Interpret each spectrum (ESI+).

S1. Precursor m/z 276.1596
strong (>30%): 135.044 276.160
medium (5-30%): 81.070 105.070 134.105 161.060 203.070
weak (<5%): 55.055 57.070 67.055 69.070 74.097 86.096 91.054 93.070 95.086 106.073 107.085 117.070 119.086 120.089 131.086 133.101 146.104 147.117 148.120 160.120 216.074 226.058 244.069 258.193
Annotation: Composition C16H22NO3+; not identified further. Class: Benzodioxoles. (p = 1.00). Eluted at 5.1 min.
Peak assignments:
- 276.160: C16H22NO3+ (precursor)
- 203.070: C12H11O3+ (C4H11N lost)
- 161.060: C10H9O2+ (C6H13NO lost)
- 135.044: C8H7O2+ (C8H15NO lost)
- 119.086: C9H11+ (C7H11NO3 lost)
- 105.070: C8H9+ (C8H13NO3 lost)
- 81.070: C6H9+ (C10H13NO3 lost)

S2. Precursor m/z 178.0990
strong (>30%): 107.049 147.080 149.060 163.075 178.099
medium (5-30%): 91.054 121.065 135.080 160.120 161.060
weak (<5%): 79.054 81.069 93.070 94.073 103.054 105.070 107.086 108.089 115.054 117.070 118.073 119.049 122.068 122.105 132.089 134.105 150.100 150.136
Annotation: Precursor ion composition C11H14O2+; no structure assigned. Eluted at 5.1 min.
Peak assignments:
- 178.099: C11H14O2+ (precursor)
- 163.075: C10H11O2+ (CH3 lost)
- 149.060: C9H9O2+ (C2H5 lost)
- 147.080: C10H11O+ (CH3O lost)
- 135.080: C9H11O+ (C2H3O lost)
- 121.065: C8H9O+ (C3H5O lost)
- 107.049: C7H7O+ (C4H7O lost)
- 105.070: C8H9+ (C3H5O2 lost)
- 91.054: C7H7+ (C4H7O2 lost)

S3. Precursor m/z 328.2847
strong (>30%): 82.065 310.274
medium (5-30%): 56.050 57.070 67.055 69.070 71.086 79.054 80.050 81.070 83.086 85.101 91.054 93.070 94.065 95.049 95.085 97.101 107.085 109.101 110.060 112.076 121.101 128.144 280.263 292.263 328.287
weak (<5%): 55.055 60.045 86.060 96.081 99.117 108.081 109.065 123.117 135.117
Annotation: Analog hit: SPB 17:1;O2 | [M+H]+ | delta +42.0106 | +C2H2O. (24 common, 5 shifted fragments) Ion C19H38NO3+, neutral C19H37NO3. The formula is firmer than the structure. Eluted at 5.2 min.
Peak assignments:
- 328.287: C19H38NO3+ (precursor)
- 310.274: C19H36NO2+ (H2O lost)
- 292.263: C19H34NO+ (2 H2O lost)
- 280.263: C18H34NO+ (CH4O2 lost)
- 123.117: C9H15+
- 112.076: C6H10NO+
- 110.060: C6H8NO+
- 109.101: C8H13+
- 109.065: C7H9O+
- 107.085: C8H11+
- 97.101: C7H13+
- 96.081: C6H10N+
- 95.085: C7H11+
- 95.049: C6H7O+
- 93.070: C7H9+
- 91.054: C7H7+
- 86.060: C4H8NO+
- 85.101: C6H13+
- 83.086: C6H11+
- 82.065: C5H8N+
- 81.070: C6H9+
- 79.054: C6H7+
- 71.086: C5H11+
- 69.070: C5H9+
- 67.055: C5H7+
- 60.045: C2H6NO+
- 57.070: C4H9+
- 56.050: C3H6N+
- 55.055: C4H7+

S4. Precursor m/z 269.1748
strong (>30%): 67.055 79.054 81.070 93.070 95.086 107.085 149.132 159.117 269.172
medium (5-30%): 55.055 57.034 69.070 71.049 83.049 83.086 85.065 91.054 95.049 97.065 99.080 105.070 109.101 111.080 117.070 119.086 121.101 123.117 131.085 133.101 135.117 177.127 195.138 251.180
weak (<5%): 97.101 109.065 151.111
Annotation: No confident match or formula. Eluted at 5.2 min.

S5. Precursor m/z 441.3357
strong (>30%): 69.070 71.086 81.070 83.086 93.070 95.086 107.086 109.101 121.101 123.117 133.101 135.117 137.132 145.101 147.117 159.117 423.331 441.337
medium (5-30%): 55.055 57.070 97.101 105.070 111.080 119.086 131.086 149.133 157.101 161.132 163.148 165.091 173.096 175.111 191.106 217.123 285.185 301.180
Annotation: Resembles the [M+H]+ spectrum of Oleanolic acid (CC1(C)CCC2(C(=O)O)CCC3(C)C(=CCC4C5(C)CCC(O)C(C)(C)C5CCC43C)C2C1, m/z 457.3676); the precursor differs by -CH4. 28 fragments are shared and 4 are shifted. Likely C29H44O3, observed as [M+H]+. Treat the relationship as a lead only. Eluted at 5.3 min.
Peak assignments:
- 441.337: C29H45O3+ (precursor)
- 217.123: C14H17O2+
- 175.111: C12H15O+
- 173.096: C12H13O+
- 163.148: C12H19+
- 161.132: C12H17+
- 159.117: C12H15+
- 157.101: C12H13+
- 149.133: C11H17+
- 147.117: C11H15+
- 145.101: C11H13+
- 131.086: C10H11+
- 123.117: C9H15+
- 119.086: C9H11+
- 109.101: C8H13+
- 107.086: C8H11+
- 105.070: C8H9+
- 95.086: C7H11+
- 93.070: C7H9+
- 83.086: C6H11+
- 81.070: C6H9+
- 71.086: C5H11+
- 69.070: C5H9+
- 57.070: C4H9+
- 55.055: C4H7+

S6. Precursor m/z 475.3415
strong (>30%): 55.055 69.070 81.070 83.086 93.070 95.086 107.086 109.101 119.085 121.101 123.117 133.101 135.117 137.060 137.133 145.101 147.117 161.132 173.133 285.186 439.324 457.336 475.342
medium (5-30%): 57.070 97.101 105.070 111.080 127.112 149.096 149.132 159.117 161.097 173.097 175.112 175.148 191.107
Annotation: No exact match. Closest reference: Ergosterol peroxide, CC(C)C(C)C=CC(C)C1CCC2C1(C)CCC1C23C=CC2(CC(O)CCC12C)OO3 ([M+H]+ 429.3363), shifted by +46.0055 (+CH2O2). (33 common, 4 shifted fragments) Likely C29H46O5, observed as [M+H]+. The formula is firmer than the structure. Eluted at 5.3 min.
Peak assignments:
- 475.342: C29H47O5+ (precursor)
- 191.107: C12H15O2+
- 175.148: C13H19+
- 175.112: C12H15O+
- 173.133: C13H17+
- 173.097: C12H13O+
- 161.132: C12H17+
- 161.097: C11H13O+
- 159.117: C12H15+
- 149.132: C11H17+
- 149.096: C10H13O+
- 147.117: C11H15+
- 145.101: C11H13+
- 137.133: C10H17+
- 123.117: C9H15+
- 119.085: C9H11+
- 109.101: C8H13+
- 107.086: C8H11+
- 105.070: C8H9+
- 97.101: C7H13+
- 95.086: C7H11+
- 93.070: C7H9+
- 83.086: C6H11+
- 81.070: C6H9+
- 69.070: C5H9+
- 57.070: C4H9+
- 55.055: C4H7+

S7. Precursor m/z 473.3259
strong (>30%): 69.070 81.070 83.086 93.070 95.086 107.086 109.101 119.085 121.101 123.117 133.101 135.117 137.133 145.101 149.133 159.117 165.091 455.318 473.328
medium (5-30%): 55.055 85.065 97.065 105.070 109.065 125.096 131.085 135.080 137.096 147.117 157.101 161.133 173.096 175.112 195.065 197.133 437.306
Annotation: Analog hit: Ergosterol peroxide | CC(C)C(C)C=CC(C)C1CCC2C1(C)CCC1C23C=CC2(CC(O)CCC12C)OO3 | [M+H]+ | delta +43.9898 | +CO2. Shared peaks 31, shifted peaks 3. So [M+H]+ of C29H44O5. The formula is firmer than the structure. Eluted at 5.3 min.
Peak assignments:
- 473.328: C29H45O5+ (precursor)
- 437.306: C29H41O3+ (2 H2O lost)
- 175.112: C12H15O+
- 173.096: C12H13O+
- 165.091: C10H13O2+
- 161.133: C12H17+
- 159.117: C12H15+
- 157.101: C12H13+
- 149.133: C11H17+
- 147.117: C11H15+
- 145.101: C11H13+
- 137.133: C10H17+
- 135.080: C9H11O+
- 131.085: C10H11+
- 123.117: C9H15+
- 119.085: C9H11+
- 109.101: C8H13+
- 107.086: C8H11+
- 105.070: C8H9+
- 95.086: C7H11+
- 93.070: C7H9+
- 83.086: C6H11+
- 81.070: C6H9+
- 69.070: C5H9+
- 55.055: C4H7+

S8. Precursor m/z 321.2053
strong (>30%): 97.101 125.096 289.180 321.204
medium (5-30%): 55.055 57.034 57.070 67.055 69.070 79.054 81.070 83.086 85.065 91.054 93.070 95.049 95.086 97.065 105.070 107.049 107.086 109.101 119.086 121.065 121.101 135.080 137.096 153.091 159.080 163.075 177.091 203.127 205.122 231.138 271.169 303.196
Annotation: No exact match. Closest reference: FA 18:3;O2 ([M+H-H2O]+ 293.2111), shifted by +27.9949 (+CO). 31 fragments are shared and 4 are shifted. That gives C19H29O4+. The scaffold is a hypothesis. Eluted at 5.3 min.
Peak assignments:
- 321.204: C19H29O4+ (precursor)
- 303.196: C19H27O3+ (H2O lost)
- 205.122: C13H17O2+ (C6H12O2 lost)
- 177.091: C11H13O2+ (C8H16O2 lost)
- 163.075: C10H11O2+ (C9H18O2 lost)
- 159.080: C11H11O+ (C8H18O3 lost)
- 153.091: C9H13O2+ (C10H16O2 lost)
- 137.096: C9H13O+ (C10H16O3 lost)
- 135.080: C9H11O+ (C10H18O3 lost)
- 125.096: C8H13O+ (C11H16O3 lost)
- 121.065: C8H9O+
- 119.086: C9H11+
- 109.101: C8H13+
- 107.086: C8H11+
- 107.049: C7H7O+
- 105.070: C8H9+
- 97.101: C7H13+
- 97.065: C6H9O+
- 95.086: C7H11+
- 95.049: C6H7O+
- 93.070: C7H9+
- 91.054: C7H7+
- 85.065: C5H9O+
- 83.086: C6H11+
- 81.070: C6H9+
- 79.054: C6H7+
- 69.070: C5H9+
- 67.055: C5H7+
- 57.034: C3H5O+
- 55.055: C4H7+

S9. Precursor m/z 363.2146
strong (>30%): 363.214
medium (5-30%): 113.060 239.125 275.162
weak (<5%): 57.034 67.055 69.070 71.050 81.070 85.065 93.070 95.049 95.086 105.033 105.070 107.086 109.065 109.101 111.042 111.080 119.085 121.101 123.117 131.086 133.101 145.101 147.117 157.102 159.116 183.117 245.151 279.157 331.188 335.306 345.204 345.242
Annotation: C19H32NaO5+; most likely C19H32O5 as [M+Na]+. No structure assigned. (p = 0.94). Eluted at 5.3 min.
Peak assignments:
- 363.214: C19H32NaO5+ (precursor)
- 345.204: C19H30NaO4+ (H2O lost)
- 331.188: C18H28NaO4+ (CH4O lost)
- 279.157: C14H24NaO4+ (C5H8O lost)
- 275.162: C15H24NaO3+ (C4H8O2 lost)
- 245.151: C14H22NaO2+ (C5H10O3 lost)
- 239.125: C11H20NaO4+ (C8H12O lost)
- 159.116: C12H15+
- 157.102: C12H13+
- 147.117: C11H15+
- 145.101: C11H13+
- 131.086: C10H11+
- 123.117: C9H15+
- 119.085: C9H11+
- 113.060: C6H9O2+
- 111.080: C7H11O+
- 111.042: C4H8NaO2+
- 109.101: C8H13+
- 109.065: C7H9O+
- 107.086: C8H11+
- 105.070: C8H9+
- 105.033: C7H5O+
- 95.086: C7H11+
- 95.049: C6H7O+
- 93.070: C7H9+
- 85.065: C5H9O+
- 81.070: C6H9+
- 71.050: C4H7O+
- 69.070: C5H9+
- 67.055: C5H7+
- 57.034: C3H5O+

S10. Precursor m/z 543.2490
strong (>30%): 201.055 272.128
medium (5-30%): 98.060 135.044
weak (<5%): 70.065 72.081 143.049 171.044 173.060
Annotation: Composition C32H35N2O6+; not identified further. (p = 1.00). Eluted at 5.4 min.
Peak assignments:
- 272.128: C16H18NO3+
- 201.055: C12H9O3+
- 135.044: C8H7O2+
- 98.060: C5H8NO+

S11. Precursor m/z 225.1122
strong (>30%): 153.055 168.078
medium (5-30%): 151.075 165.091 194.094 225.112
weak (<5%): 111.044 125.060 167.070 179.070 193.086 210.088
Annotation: Level 3: related to the [M+H]+ ion of 3',5'-Dimethoxy-4'-hydroxyacetophenone, COc1cc(C(C)=O)cc(OC)c1O, with +C2H4 (+28.0313 Da). 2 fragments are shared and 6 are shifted. Likely C12H16O4, observed as [M+H]+. Treat the relationship as a lead only. Eluted at 5.4 min.
Peak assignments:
- 225.112: C12H17O4+ (precursor)
- 168.078: C9H12O3+•
- 153.055: C8H9O3+ (C4H8O lost)
- 151.075: C9H11O2+ (C3H6O2 lost)
- 125.060: C7H9O2+ (C5H8O2 lost)
- 111.044: C6H7O2+ (C6H10O2 lost)

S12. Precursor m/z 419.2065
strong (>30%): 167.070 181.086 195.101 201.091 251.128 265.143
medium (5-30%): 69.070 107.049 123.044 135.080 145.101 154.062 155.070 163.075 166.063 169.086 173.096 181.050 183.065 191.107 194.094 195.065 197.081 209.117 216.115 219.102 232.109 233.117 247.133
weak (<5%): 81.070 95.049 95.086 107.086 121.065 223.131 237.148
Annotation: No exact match. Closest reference: Fragransin B2, COc1cc(C2OC(c3cc(OC)c(O)c(OC)c3)C(C)C2C)cc(OC)c1O ([M+H]+ 405.1908), shifted by +14.0157 (+CH2). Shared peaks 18, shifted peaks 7. Likely C23H30O7, observed as [M+H]+. The link is tentative. Eluted at 5.4 min.
Peak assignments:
- 265.143: C15H21O4+ (C8H10O3 lost)
- 251.128: C14H19O4+ (C9H12O3 lost)
- 247.133: C15H19O3+ (C8H12O4 lost)
- 237.148: C14H21O3+ (C9H10O4 lost)
- 233.117: C14H17O3+ (C9H14O4 lost)
- 219.102: C13H15O3+
- 216.115: C14H16O2+•
- 209.117: C12H17O3+
- 201.091: C13H13O2+
- 197.081: C10H13O4+
- 195.101: C11H15O3+
- 195.065: C10H11O4+
- 191.107: C12H15O2+
- 183.065: C9H11O4+
- 181.086: C10H13O3+
- 181.050: C9H9O4+
- 173.096: C12H13O+
- 169.086: C9H13O3+
- 167.070: C9H11O3+
- 163.075: C10H11O2+
- 155.070: C8H11O3+
- 145.101: C11H13+
- 135.080: C9H11O+
- 123.044: C7H7O2+
- 121.065: C8H9O+
- 107.049: C7H7O+
- 95.049: C6H7O+

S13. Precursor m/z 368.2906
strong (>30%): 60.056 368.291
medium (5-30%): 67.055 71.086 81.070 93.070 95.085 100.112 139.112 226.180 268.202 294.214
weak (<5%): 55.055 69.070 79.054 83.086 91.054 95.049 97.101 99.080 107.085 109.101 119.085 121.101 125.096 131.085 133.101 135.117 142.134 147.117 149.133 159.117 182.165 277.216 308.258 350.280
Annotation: Best ion formula, uncertain: C20H38N3O3+. (p = 0.70). Eluted at 5.4 min.
Peak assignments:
- 368.291: C20H38N3O3+ (precursor)
- 350.280: C20H36N3O2+ (H2O lost)
- 308.258: C19H34NO2+ (CH4N2O lost)
- 277.216: C18H29O2+ (C2H9N3O lost)
- 268.202: C14H26N3O2+ (C6H12O lost)
- 226.180: C13H24NO2+ (C7H14N2O lost)
- 182.165: C10H20N3+ (C10H18O3 lost)
- 147.117: C11H15+
- 139.112: C9H15O+
- 125.096: C8H13O+
- 109.101: C8H13+
- 107.085: C8H11+
- 100.112: C6H14N+
- 99.080: C6H11O+
- 97.101: C7H13+
- 95.085: C7H11+
- 93.070: C7H9+
- 91.054: C7H7+
- 83.086: C6H11+
- 81.070: C6H9+
- 79.054: C6H7+
- 71.086: C5H11+
- 69.070: C5H9+
- 67.055: C5H7+
- 55.055: C4H7+

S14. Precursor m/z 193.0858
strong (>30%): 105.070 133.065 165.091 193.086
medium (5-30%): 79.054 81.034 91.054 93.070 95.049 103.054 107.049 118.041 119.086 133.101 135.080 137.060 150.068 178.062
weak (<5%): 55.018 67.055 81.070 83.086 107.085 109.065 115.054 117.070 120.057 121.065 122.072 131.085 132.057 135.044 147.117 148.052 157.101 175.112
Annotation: Level 3: related to the [M+H-H2O]+ ion of 1-acetyl-2,4-dimethoxybenzene, COc1ccc(C(C)=O)c(OC)c1, with +CH2O (+30.0106 Da). 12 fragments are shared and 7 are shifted. Ion formula C11H13O3+. The formula is firmer than the structure. Eluted at 5.5 min.
Peak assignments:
- 193.086: C11H13O3+ (precursor)
- 165.091: C10H13O2+ (CO lost)
- 150.068: C9H10O2+•
- 137.060: C8H9O2+ (C3H4O lost)
- 135.080: C9H11O+ (C2H2O2 lost)
- 133.065: C9H9O+ (C2H4O2 lost)
- 121.065: C8H9O+ (C3H4O2 lost)
- 118.041: C8H6O+•
- 117.070: C9H9+ (C2H4O3 lost)
- 115.054: C9H7+ (C2H6O3 lost)
- 109.065: C7H9O+ (C4H4O2 lost)
- 107.085: C8H11+ (C3H2O3 lost)
- 107.049: C7H7O+ (C4H6O2 lost)
- 105.070: C8H9+ (C3H4O3 lost)
- 103.054: C8H7+ (C3H6O3 lost)
- 95.049: C6H7O+ (C5H6O2 lost)
- 91.054: C7H7+ (C4H6O3 lost)
- 79.054: C6H7+ (C5H6O3 lost)
- 55.018: C3H3O+ (C8H10O2 lost)

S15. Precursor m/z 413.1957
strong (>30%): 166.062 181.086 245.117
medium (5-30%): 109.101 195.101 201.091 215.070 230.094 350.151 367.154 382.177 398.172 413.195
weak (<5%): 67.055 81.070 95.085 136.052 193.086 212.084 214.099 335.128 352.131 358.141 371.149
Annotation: Composition C24H29O6+; not identified further. (p = 0.97). Eluted at 5.5 min.
Peak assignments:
- 413.195: C24H29O6+ (precursor)
- 382.177: C23H26O5+•
- 367.154: C22H23O5+ (C2H6O lost)
- 350.151: C22H22O4+•
- 335.128: C21H19O4+ (C3H10O2 lost)
- 245.117: C15H17O3+ (C9H12O3 lost)
- 230.094: C14H14O3+•
- 215.070: C13H11O3+ (C11H18O3 lost)
- 201.091: C13H13O2+
- 195.101: C11H15O3+
- 181.086: C10H13O3+
- 166.062: C9H10O3+•
- 109.101: C8H13+

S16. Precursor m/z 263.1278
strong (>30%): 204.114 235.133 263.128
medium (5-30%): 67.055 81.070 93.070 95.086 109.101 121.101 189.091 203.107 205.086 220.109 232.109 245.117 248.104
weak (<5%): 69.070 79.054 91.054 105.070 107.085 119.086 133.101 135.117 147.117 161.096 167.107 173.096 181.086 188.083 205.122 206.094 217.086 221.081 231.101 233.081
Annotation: Composition C15H19O4+; not identified further. (p = 1.00). Eluted at 5.5 min.
Peak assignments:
- 263.128: C15H19O4+ (precursor)
- 245.117: C15H17O3+ (H2O lost)
- 235.133: C14H19O3+ (CO lost)
- 233.081: C13H13O4+ (C2H6 lost)
- 232.109: C14H16O3+•
- 231.101: C14H15O3+ (CH4O lost)
- 205.086: C12H13O3+ (C3H6O lost)
- 204.114: C13H16O2+•
- 203.107: C13H15O2+ (C2H4O2 lost)
- 189.091: C12H13O2+ (C3H6O2 lost)
- 109.101: C8H13+ (C7H6O4 lost)
- 107.085: C8H11+ (C7H8O4 lost)
- 95.086: C7H11+ (C8H8O4 lost)
- 93.070: C7H9+ (C8H10O4 lost)
- 81.070: C6H9+ (C9H10O4 lost)
- 67.055: C5H7+ (C10H12O4 lost)

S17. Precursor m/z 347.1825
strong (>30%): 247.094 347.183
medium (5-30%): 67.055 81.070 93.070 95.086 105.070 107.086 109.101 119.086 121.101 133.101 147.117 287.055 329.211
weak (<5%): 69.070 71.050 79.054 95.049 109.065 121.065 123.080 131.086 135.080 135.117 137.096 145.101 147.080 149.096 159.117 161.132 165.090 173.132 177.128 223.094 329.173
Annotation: Composition C18H28NaO5+; not identified further. Another ion of the same compound would help confirm this. (p = 0.94). Eluted at 5.5 min.
Peak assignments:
- 347.183: C18H28NaO5+ (precursor)
- 329.173: C18H26NaO4+ (H2O lost)
- 247.094: C12H16NaO4+ (C6H12O lost)
- 223.094: C10H16NaO4+ (C8H12O lost)
- 177.128: C12H17O+ (C6H11NaO4 lost)
- 173.132: C13H17+ (C5H11NaO5 lost)
- 165.090: C10H13O2+ (C8H15NaO3 lost)
- 161.132: C12H17+ (C6H11NaO5 lost)
- 159.117: C12H15+ (C6H13NaO5 lost)
- 149.096: C10H13O+ (C8H15NaO4 lost)
- 147.117: C11H15+
- 147.080: C10H11O+
- 145.101: C11H13+
- 137.096: C9H13O+
- 135.080: C9H11O+
- 131.086: C10H11+
- 123.080: C8H11O+
- 121.065: C8H9O+
- 119.086: C9H11+
- 109.101: C8H13+
- 109.065: C7H9O+
- 107.086: C8H11+
- 105.070: C8H9+
- 95.086: C7H11+
- 95.049: C6H7O+
- 93.070: C7H9+
- 81.070: C6H9+
- 79.054: C6H7+
- 71.050: C4H7O+
- 69.070: C5H9+
- 67.055: C5H7+

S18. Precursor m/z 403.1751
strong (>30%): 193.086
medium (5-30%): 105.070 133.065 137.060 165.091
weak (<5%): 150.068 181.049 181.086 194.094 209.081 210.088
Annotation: Composition C22H27O7+; not identified further. (p = 1.00). Eluted at 5.6 min.
Peak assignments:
- 193.086: C11H13O3+
- 181.049: C9H9O4+
- 165.091: C10H13O2+
- 137.060: C8H9O2+
- 133.065: C9H9O+
- 105.070: C8H9+

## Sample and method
Source given for the study: environmental samples
MS platform: Q Exactive
Preparation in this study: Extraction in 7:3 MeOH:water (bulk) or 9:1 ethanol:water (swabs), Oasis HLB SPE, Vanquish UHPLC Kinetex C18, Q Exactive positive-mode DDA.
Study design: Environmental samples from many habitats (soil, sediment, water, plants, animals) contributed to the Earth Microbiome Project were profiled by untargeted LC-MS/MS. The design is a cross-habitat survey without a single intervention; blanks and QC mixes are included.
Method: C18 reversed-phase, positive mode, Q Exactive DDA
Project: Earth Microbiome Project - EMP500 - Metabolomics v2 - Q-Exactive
